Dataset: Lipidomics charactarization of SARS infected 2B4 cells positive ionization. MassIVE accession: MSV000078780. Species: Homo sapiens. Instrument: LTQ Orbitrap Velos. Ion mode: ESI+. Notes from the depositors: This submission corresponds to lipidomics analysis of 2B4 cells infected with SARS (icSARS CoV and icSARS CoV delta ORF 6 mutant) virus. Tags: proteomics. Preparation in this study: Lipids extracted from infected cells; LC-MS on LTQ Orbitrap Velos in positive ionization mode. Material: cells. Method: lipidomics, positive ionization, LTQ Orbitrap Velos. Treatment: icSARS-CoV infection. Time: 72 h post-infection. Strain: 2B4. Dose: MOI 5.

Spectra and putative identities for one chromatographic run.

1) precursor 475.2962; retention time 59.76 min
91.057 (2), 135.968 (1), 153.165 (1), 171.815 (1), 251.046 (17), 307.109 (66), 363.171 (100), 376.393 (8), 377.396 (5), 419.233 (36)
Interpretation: Likely formula C28H43O4P ([M+H]+, ion C28H44O4P+). Likely class: Organic phosphoric acids and derivatives.
Structure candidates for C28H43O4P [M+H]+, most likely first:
- 0.35 bis(2,4-ditert-butylphenyl) hydrogen phosphate, CC(C)(C)c1ccc(OP(=O)(O)Oc2ccc(C(C)(C)C)cc2C(C)(C)C)c(C(C)(C)C)c1
- 0.65 other
Fragment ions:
- m/z 419.233 C24H36O4P+
- m/z 363.171 C20H28O4P+
- m/z 307.109 C16H20O4P+
- m/z 251.046 C12H12O4P+

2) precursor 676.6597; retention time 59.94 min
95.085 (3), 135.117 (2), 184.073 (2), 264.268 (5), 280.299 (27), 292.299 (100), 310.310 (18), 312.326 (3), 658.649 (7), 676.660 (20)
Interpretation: Likely formula C44H85NO3 ([M+H]+, ion C44H86NO3+). Likely class: Sphingolipids.
Fragment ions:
- m/z 676.660 precursor
- m/z 658.649 C44H84NO2+
- m/z 310.310 C20H40NO+
- m/z 292.299 C20H38N+
- m/z 280.299 C19H38N+
- m/z 264.268 C18H34N+

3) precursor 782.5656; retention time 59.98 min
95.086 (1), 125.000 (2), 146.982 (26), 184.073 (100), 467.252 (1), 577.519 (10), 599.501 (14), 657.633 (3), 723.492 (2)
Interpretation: Ion formula C42H82NNaO8P+; adduct and structure open. Likely class: Glycerophospholipids.
Fragment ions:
- m/z 577.519 C37H69O4+
- m/z 146.982 C2H5NaO4P+

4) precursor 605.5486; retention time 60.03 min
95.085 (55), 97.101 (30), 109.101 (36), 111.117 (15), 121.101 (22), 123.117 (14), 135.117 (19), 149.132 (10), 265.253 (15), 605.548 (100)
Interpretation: Likely formula C39H74O5 ([M+H-H2O]+, ion C39H73O4+). Likely class: Glycerolipids.
Fragment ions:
- m/z 605.548 precursor
- m/z 265.253 C18H33O+
- m/z 149.132 C11H17+
- m/z 135.117 C10H15+
- m/z 123.117 C9H15+
- m/z 121.101 C9H13+
- m/z 111.117 C8H15+
- m/z 109.101 C8H13+
- m/z 97.101 C7H13+
- m/z 95.085 C7H11+

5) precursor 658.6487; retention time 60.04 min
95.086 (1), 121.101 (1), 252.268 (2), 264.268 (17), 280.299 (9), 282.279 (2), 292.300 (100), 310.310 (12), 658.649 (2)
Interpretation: Ion formula C44H84NO2+; adduct and structure open. Likely class: Sphingolipids.
Fragment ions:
- m/z 658.649 precursor
- m/z 310.310 C20H40NO+
- m/z 292.300 C20H38N+
- m/z 280.299 C19H38N+
- m/z 264.268 C18H34N+

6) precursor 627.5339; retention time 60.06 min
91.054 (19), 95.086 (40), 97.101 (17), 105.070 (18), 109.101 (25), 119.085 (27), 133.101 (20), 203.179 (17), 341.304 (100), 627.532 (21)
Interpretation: Likely formula C41H72O5 ([M+H-H2O]+, ion C41H71O4+). Likely class: Glycerolipids.
Fragment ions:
- m/z 627.532 precursor
- m/z 341.304 C21H41O3+
- m/z 203.179 C15H23+
- m/z 133.101 C10H13+
- m/z 119.085 C9H11+
- m/z 109.101 C8H13+
- m/z 105.070 C8H9+
- m/z 97.101 C7H13+
- m/z 95.086 C7H11+
- m/z 91.054 C7H7+

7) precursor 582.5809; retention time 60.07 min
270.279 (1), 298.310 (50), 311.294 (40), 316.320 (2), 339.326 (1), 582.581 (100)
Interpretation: Ion formula C37H76NO3+; adduct and structure open.
Fragment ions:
- m/z 582.581 precursor
- m/z 316.320 C19H42NO2+
- m/z 311.294 C20H39O2+
- m/z 298.310 C19H40NO+

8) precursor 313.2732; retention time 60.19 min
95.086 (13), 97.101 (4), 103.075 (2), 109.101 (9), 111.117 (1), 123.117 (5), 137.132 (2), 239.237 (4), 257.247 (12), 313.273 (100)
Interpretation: Ion formula C19H37O3+; adduct and structure open. Likely class: Glycerolipids.
Fragment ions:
- m/z 313.273 precursor
- m/z 257.247 C16H33O2+
- m/z 239.237 C16H31O+
- m/z 137.132 C10H17+
- m/z 123.117 C9H15+
- m/z 111.117 C8H15+
- m/z 109.101 C8H13+
- m/z 103.075 C5H11O2+
- m/z 97.101 C7H13+
- m/z 95.086 C7H11+

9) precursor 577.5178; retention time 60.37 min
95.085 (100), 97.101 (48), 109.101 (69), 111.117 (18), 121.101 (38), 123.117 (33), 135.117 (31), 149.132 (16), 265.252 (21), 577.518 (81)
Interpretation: Ion formula C37H69O4+; adduct and structure open. Likely class: Glycerolipids.
Fragment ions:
- m/z 577.518 precursor
- m/z 265.252 C18H33O+
- m/z 149.132 C11H17+
- m/z 135.117 C10H15+
- m/z 123.117 C9H15+
- m/z 121.101 C9H13+
- m/z 111.117 C8H15+
- m/z 109.101 C8H13+
- m/z 97.101 C7H13+
- m/z 95.085 C7H11+

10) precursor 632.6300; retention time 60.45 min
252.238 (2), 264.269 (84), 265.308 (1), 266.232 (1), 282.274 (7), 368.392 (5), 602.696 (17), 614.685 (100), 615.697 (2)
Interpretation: Fragments are those of a ceramide. Mass fits Cer 18:1;O2/24:0, C42H83NO3, as [M+H-H2O]+. Double-bond positions are not determined.
Fragment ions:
- m/z 264.269 C18H34N+

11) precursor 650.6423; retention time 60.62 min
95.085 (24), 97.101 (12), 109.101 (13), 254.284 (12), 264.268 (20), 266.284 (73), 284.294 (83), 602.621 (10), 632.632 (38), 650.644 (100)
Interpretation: Ion formula C42H84NO3+; adduct and structure open. Likely class: Sphingolipids.
Fragment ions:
- m/z 650.644 precursor
- m/z 632.632 C42H82NO2+
- m/z 602.621 C41H80NO+
- m/z 284.294 C18H38NO+
- m/z 266.284 C18H36N+
- m/z 264.268 C18H34N+
- m/z 254.284 C17H36N+
- m/z 109.101 C8H13+
- m/z 97.101 C7H13+
- m/z 95.085 C7H11+

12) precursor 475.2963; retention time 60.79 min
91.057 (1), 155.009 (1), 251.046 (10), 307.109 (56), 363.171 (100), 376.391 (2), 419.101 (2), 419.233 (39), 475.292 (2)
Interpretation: Likely formula C28H43O4P ([M+H]+, ion C28H44O4P+). Likely class: Organic phosphoric acids and derivatives.
Structure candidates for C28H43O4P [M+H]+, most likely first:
- 0.36 bis(2,4-ditert-butylphenyl) hydrogen phosphate, CC(C)(C)c1ccc(OP(=O)(O)Oc2ccc(C(C)(C)C)cc2C(C)(C)C)c(C(C)(C)C)c1
- 0.64 other
Fragment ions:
- m/z 475.292 precursor
- m/z 419.233 C24H36O4P+
- m/z 363.171 C20H28O4P+
- m/z 307.109 C16H20O4P+
- m/z 251.046 C12H12O4P+

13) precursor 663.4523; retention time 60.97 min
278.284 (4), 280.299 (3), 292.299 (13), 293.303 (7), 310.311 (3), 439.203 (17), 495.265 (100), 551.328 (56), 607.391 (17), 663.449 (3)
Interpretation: [M+H]+, C42H63O4P, CC(C)(C)c1ccc(OP(=O)(Oc2ccc(C(C)(C)C)cc2C(C)(C)C)Oc2ccc(C(C)(C)C)cc2C(C)(C)C)c(C(C)(C)C)c1, Tris(2,4-di-tert-butylphenyl)phosphate [level 2] Stereochemistry is not determined. Class: Organic phosphoric acids and derivatives.
Fragment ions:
- m/z 663.449 precursor
- m/z 607.391 C38H56O4P+
- m/z 551.328 C34H48O4P+
- m/z 495.265 C30H40O4P+
- m/z 439.203 C26H32O4P+

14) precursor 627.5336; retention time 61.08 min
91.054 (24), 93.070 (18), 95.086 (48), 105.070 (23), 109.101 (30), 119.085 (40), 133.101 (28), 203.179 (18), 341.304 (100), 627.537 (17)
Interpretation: Likely formula C41H72O5 ([M+H-H2O]+, ion C41H71O4+). Likely class: Glycerolipids.
Fragment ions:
- m/z 627.537 precursor
- m/z 341.304 C21H41O3+
- m/z 203.179 C15H23+
- m/z 133.101 C10H13+
- m/z 119.085 C9H11+
- m/z 109.101 C8H13+
- m/z 105.070 C8H9+
- m/z 95.086 C7H11+
- m/z 93.070 C7H9+
- m/z 91.054 C7H7+

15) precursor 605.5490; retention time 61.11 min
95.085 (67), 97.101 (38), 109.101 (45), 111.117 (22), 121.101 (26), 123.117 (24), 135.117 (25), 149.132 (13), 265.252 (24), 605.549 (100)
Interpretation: Likely formula C39H74O5 ([M+H-H2O]+, ion C39H73O4+). Likely class: Glycerolipids.
Fragment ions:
- m/z 605.549 precursor
- m/z 265.252 C18H33O+
- m/z 149.132 C11H17+
- m/z 135.117 C10H15+
- m/z 123.117 C9H15+
- m/z 121.101 C9H13+
- m/z 111.117 C8H15+
- m/z 109.101 C8H13+
- m/z 97.101 C7H13+
- m/z 95.085 C7H11+

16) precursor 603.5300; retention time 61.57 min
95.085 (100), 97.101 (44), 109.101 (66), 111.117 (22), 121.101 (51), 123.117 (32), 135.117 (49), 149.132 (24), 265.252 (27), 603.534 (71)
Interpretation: Likely formula C39H72O5 ([M+H-H2O]+, ion C39H71O4+). Likely class: Glycerolipids.
Fragment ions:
- m/z 603.534 precursor
- m/z 265.252 C18H33O+
- m/z 149.132 C11H17+
- m/z 135.117 C10H15+
- m/z 123.117 C9H15+
- m/z 121.101 C9H13+
- m/z 111.117 C8H15+
- m/z 109.101 C8H13+
- m/z 97.101 C7H13+
- m/z 95.085 C7H11+

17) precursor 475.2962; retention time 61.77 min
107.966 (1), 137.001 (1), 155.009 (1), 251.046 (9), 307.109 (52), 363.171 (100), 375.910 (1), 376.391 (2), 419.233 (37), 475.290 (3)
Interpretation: Likely formula C28H43O4P ([M+H]+, ion C28H44O4P+). Likely class: Organic phosphoric acids and derivatives.
Structure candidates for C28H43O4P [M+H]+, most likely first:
- 0.36 bis(2,4-ditert-butylphenyl) hydrogen phosphate, CC(C)(C)c1ccc(OP(=O)(O)Oc2ccc(C(C)(C)C)cc2C(C)(C)C)c(C(C)(C)C)c1
- 0.64 other
Fragment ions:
- m/z 419.233 C24H36O4P+
- m/z 363.171 C20H28O4P+
- m/z 307.109 C16H20O4P+
- m/z 251.046 C12H12O4P+

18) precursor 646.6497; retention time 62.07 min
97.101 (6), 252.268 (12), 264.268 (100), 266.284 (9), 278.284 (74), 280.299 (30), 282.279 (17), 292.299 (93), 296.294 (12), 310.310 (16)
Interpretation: [M+H-H2O]+ of Cer 43:1;O2, C43H85NO3 (rule-based lipid annotation).
Fragment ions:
- m/z 310.310 C20H40NO+
- m/z 296.294 C19H38NO+
- m/z 292.299 C20H38N+
- m/z 282.279 C18H36NO+
- m/z 280.299 C19H38N+
- m/z 278.284 C19H36N+
- m/z 266.284 C18H36N+
- m/z 264.268 C18H34N+
- m/z 252.268 C17H34N+
- m/z 97.101 C7H13+

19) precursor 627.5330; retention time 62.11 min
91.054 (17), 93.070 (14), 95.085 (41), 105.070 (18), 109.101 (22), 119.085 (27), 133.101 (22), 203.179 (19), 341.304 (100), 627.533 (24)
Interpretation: Likely formula C41H72O5 ([M+H-H2O]+, ion C41H71O4+). Likely class: Glycerolipids.
Fragment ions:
- m/z 627.533 precursor
- m/z 341.304 C21H41O3+
- m/z 203.179 C15H23+
- m/z 133.101 C10H13+
- m/z 119.085 C9H11+
- m/z 109.101 C8H13+
- m/z 105.070 C8H9+
- m/z 95.085 C7H11+
- m/z 93.070 C7H9+
- m/z 91.054 C7H7+

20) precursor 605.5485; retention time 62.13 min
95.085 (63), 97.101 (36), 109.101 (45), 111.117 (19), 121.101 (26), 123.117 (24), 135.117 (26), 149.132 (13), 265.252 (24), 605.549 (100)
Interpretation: Likely formula C39H74O5 ([M+H-H2O]+, ion C39H73O4+).
Fragment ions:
- m/z 605.549 precursor
- m/z 265.252 C18H33O+
- m/z 149.132 C11H17+
- m/z 135.117 C10H15+
- m/z 123.117 C9H15+
- m/z 121.101 C9H13+
- m/z 111.117 C8H15+
- m/z 109.101 C8H13+
- m/z 97.101 C7H13+
- m/z 95.085 C7H11+

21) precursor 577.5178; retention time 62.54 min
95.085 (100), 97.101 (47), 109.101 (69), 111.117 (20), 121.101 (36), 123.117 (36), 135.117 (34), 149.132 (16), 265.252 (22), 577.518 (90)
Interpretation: Ion formula C37H69O4+; adduct and structure open. Likely class: Glycerolipids.
Fragment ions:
- m/z 577.518 precursor
- m/z 265.252 C18H33O+
- m/z 149.132 C11H17+
- m/z 135.117 C10H15+
- m/z 123.117 C9H15+
- m/z 121.101 C9H13+
- m/z 111.117 C8H15+
- m/z 109.101 C8H13+
- m/z 97.101 C7H13+
- m/z 95.085 C7H11+

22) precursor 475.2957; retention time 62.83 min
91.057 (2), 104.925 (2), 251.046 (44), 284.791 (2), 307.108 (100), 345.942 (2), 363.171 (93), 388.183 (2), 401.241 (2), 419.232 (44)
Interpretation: Likely formula C28H43O4P ([M+H]+, ion C28H44O4P+). Likely class: Organic phosphoric acids and derivatives.
Structure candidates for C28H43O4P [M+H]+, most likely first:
- 0.36 bis(2,4-ditert-butylphenyl) hydrogen phosphate, CC(C)(C)c1ccc(OP(=O)(O)Oc2ccc(C(C)(C)C)cc2C(C)(C)C)c(C(C)(C)C)c1
- 0.64 other
Fragment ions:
- m/z 419.232 C24H36O4P+
- m/z 363.171 C20H28O4P+
- m/z 307.108 C16H20O4P+
- m/z 251.046 C12H12O4P+

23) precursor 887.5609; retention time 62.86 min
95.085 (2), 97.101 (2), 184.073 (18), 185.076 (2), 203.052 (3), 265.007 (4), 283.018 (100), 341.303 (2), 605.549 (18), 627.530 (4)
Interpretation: Likely formula C45H85O13P ([M+Na]+, ion C45H85NaO13P+). Likely class: Glycerophospholipids.
Fragment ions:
- m/z 283.018 C6H13NaO9P+
- m/z 265.007 C6H11NaO8P+
- m/z 184.073 C9H12O4+•

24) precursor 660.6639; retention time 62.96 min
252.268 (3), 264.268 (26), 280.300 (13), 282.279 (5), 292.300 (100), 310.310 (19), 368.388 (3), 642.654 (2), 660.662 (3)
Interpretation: Ion formula C44H86NO2+; adduct and structure open. Likely class: Sphingolipids.
Fragment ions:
- m/z 660.662 precursor
- m/z 310.310 C20H40NO+
- m/z 292.300 C20H38N+
- m/z 282.279 C18H36NO+
- m/z 280.300 C19H38N+
- m/z 264.268 C18H34N+

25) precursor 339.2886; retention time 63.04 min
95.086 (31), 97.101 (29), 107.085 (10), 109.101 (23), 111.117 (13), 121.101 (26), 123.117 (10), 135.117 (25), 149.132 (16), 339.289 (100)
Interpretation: Ion formula C21H39O3+; adduct and structure open.
Fragment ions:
- m/z 339.289 precursor
- m/z 149.132 C11H17+
- m/z 135.117 C10H15+
- m/z 123.117 C9H15+
- m/z 121.101 C9H13+
- m/z 111.117 C8H15+
- m/z 109.101 C8H13+
- m/z 107.085 C8H11+
- m/z 97.101 C7H13+
- m/z 95.086 C7H11+

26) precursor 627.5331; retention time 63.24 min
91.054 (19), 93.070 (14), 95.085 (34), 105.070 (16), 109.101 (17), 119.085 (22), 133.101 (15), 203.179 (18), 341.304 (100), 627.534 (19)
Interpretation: Likely formula C41H72O5 ([M+H-H2O]+, ion C41H71O4+). Likely class: Glycerolipids.
Fragment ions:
- m/z 627.534 precursor
- m/z 341.304 C21H41O3+
- m/z 203.179 C15H23+
- m/z 133.101 C10H13+
- m/z 119.085 C9H11+
- m/z 109.101 C8H13+
- m/z 105.070 C8H9+
- m/z 95.085 C7H11+
- m/z 93.070 C7H9+
- m/z 91.054 C7H7+

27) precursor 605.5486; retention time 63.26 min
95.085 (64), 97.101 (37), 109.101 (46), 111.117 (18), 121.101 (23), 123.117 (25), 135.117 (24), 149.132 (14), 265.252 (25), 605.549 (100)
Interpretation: Likely formula C39H74O5 ([M+H-H2O]+, ion C39H73O4+). Likely class: Glycerolipids.
Fragment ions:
- m/z 605.549 precursor
- m/z 265.252 C18H33O+
- m/z 149.132 C11H17+
- m/z 135.117 C10H15+
- m/z 123.117 C9H15+
- m/z 121.101 C9H13+
- m/z 111.117 C8H15+
- m/z 109.101 C8H13+
- m/z 97.101 C7H13+
- m/z 95.085 C7H11+

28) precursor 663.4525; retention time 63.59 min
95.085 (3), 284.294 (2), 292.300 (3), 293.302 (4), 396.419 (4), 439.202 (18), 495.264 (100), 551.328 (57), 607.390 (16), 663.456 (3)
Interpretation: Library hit: Tris(2,4-di-tert-butylphenyl)phosphate; C42H63O4P; [M+H]+; CC(C)(C)c1ccc(OP(=O)(Oc2ccc(C(C)(C)C)cc2C(C)(C)C)Oc2ccc(C(C)(C)C)cc2C(C)(C)C)c(C(C)(C)C)c1. Belongs to Organic acids and derivatives / Organic phosphoric acids and derivatives.
Fragment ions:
- m/z 663.456 precursor
- m/z 607.390 C38H56O4P+
- m/z 551.328 C34H48O4P+
- m/z 495.264 C30H40O4P+
- m/z 439.202 C26H32O4P+

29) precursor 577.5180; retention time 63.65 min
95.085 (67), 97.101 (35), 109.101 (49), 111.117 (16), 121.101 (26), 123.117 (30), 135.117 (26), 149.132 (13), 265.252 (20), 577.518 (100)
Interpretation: Ion formula C37H69O4+; adduct and structure open. Likely class: Glycerolipids.
Fragment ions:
- m/z 577.518 precursor
- m/z 265.252 C18H33O+
- m/z 149.132 C11H17+
- m/z 135.117 C10H15+
- m/z 123.117 C9H15+
- m/z 121.101 C9H13+
- m/z 111.117 C8H15+
- m/z 109.101 C8H13+
- m/z 97.101 C7H13+
- m/z 95.085 C7H11+

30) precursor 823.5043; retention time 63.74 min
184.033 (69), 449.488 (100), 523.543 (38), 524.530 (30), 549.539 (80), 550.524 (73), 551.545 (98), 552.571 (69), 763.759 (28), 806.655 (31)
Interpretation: Unassigned.
